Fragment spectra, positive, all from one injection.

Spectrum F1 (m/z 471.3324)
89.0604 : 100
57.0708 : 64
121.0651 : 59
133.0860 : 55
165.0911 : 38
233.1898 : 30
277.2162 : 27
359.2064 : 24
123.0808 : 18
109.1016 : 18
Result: C26H47O7+; most likely C26H46O7 as [M+H]+. No structure assigned. Observed at 10.8 min.
Candidates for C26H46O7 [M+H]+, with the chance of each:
- 0.47 CC(C)(C)CC(C)(C)c1ccc(OCCOCCOCCOCCOCCOCCO)cc1
- 0.04 CCCCCCCCc1ccc(OCCOCCOCCOCCOCCOCCO)cc1
- 0.49 other
Peak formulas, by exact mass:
- m/z 57.0708 C4H9+
- m/z 109.1016 C8H13+
- m/z 121.0651 C8H9O+
- m/z 165.0911 C10H13O2+
- m/z 233.1898 C16H25O+
- m/z 277.2162 C18H29O2+
- m/z 359.2064 C18H31O7+

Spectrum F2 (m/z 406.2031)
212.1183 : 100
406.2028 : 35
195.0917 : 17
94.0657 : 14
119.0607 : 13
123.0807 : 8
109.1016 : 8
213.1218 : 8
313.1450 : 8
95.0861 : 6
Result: Composition C26H24N5+; not identified further. Observed at 10.9 min.
Peak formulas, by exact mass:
- m/z 94.0657 C6H8N+
- m/z 95.0861 C7H11+
- m/z 109.1016 C8H13+
- m/z 119.0607 C7H7N2+
- m/z 195.0917 C13H11N2+
- m/z 212.1183 C13H14N3+
- m/z 313.1450 C20H17N4+ (loss of C6H7N)
- m/z 406.2028 C26H24N5+ (precursor)

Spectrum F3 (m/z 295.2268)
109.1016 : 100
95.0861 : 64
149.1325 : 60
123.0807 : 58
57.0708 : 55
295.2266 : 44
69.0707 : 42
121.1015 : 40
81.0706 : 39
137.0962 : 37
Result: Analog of FA 18:4;O; mass difference +2.0157, +H2. That gives C18H30O3 ([M+H]+). The formula is firmer than the structure. Observed at 11.0 min.
Peak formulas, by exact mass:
- m/z 57.0708 C4H9+
- m/z 69.0707 C5H9+
- m/z 81.0706 C6H9+
- m/z 95.0861 C7H11+
- m/z 109.1016 C8H13+
- m/z 149.1325 C11H17+
- m/z 295.2266 C18H31O3+ (precursor)

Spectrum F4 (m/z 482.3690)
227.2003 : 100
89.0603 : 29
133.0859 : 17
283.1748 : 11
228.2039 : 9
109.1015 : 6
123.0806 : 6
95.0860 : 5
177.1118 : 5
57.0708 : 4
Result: C24H52NO8+; most likely C24H48O8 as [M+NH4]+. No structure assigned. Class: Fatty Acyls. Observed at 11.1 min.
Candidates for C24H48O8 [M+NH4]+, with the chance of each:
- 0.52 CCCCCCCCCCCC(=O)OCCOCCOCCOCCOCCOCCO
- 0.48 other
Peak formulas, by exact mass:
- m/z 57.0708 C4H9+
- m/z 89.0603 C4H9O2+
- m/z 95.0860 C7H11+
- m/z 109.1015 C8H13+
- m/z 133.0859 C6H13O3+
- m/z 177.1118 C8H17O4+
- m/z 227.2003 C14H27O2+
- m/z 283.1748 C12H27O7+

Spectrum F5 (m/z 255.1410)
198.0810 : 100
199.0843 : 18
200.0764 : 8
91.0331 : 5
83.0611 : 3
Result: Unknown. Observed at 11.1 min.

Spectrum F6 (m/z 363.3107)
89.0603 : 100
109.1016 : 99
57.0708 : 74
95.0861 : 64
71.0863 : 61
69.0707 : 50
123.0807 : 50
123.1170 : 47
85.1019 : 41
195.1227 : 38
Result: C20H43O5+; most likely C20H42O5 as [M+H]+. No structure assigned. Class: Organooxygen compounds. Observed at 11.2 min.
Candidates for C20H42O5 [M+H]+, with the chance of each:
- 0.30 3,6,9,12-Tetraoxatetracosan-1-ol, CCCCCCCCCCCCOCCOCCOCCOCCO
- 0.04 2-[2-[2-[2-(3-methylundecoxy)ethoxy]ethoxy]ethoxy]ethanol, CCCCCCCCC(C)CCOCCOCCOCCOCCO
- 0.03 2-[2-[2-[2-(5-methylundecoxy)ethoxy]ethoxy]ethoxy]ethanol, CCCCCCC(C)CCCCOCCOCCOCCOCCO
- 0.63 other
Peak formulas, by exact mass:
- m/z 57.0708 C4H9+
- m/z 69.0707 C5H9+
- m/z 71.0863 C5H11+
- m/z 85.1019 C6H13+
- m/z 95.0861 C7H11+
- m/z 109.1016 C8H13+
- m/z 195.1227 C8H19O5+

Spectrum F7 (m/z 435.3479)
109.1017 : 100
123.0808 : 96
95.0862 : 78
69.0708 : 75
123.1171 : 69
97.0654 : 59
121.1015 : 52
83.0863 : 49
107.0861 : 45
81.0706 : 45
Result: Composition C27H47O4+; not identified further. Observed at 11.3 min.
Peak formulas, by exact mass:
- m/z 69.0708 C5H9+
- m/z 81.0706 C6H9+
- m/z 83.0863 C6H11+
- m/z 95.0862 C7H11+
- m/z 97.0654 C6H9O+
- m/z 107.0861 C8H11+
- m/z 109.1017 C8H13+

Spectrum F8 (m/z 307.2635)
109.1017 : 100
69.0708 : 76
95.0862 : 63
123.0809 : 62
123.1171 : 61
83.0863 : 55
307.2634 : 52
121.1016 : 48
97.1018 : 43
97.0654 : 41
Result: Composition C20H35O2+; not identified further. Observed at 11.3 min.
Peak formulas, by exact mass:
- m/z 69.0708 C5H9+
- m/z 83.0863 C6H11+
- m/z 95.0862 C7H11+
- m/z 97.0654 C6H9O+
- m/z 97.1018 C7H13+
- m/z 109.1017 C8H13+
- m/z 307.2634 C20H35O2+ (precursor)

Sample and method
Sample: run type: blank; method: laboratory 12
Data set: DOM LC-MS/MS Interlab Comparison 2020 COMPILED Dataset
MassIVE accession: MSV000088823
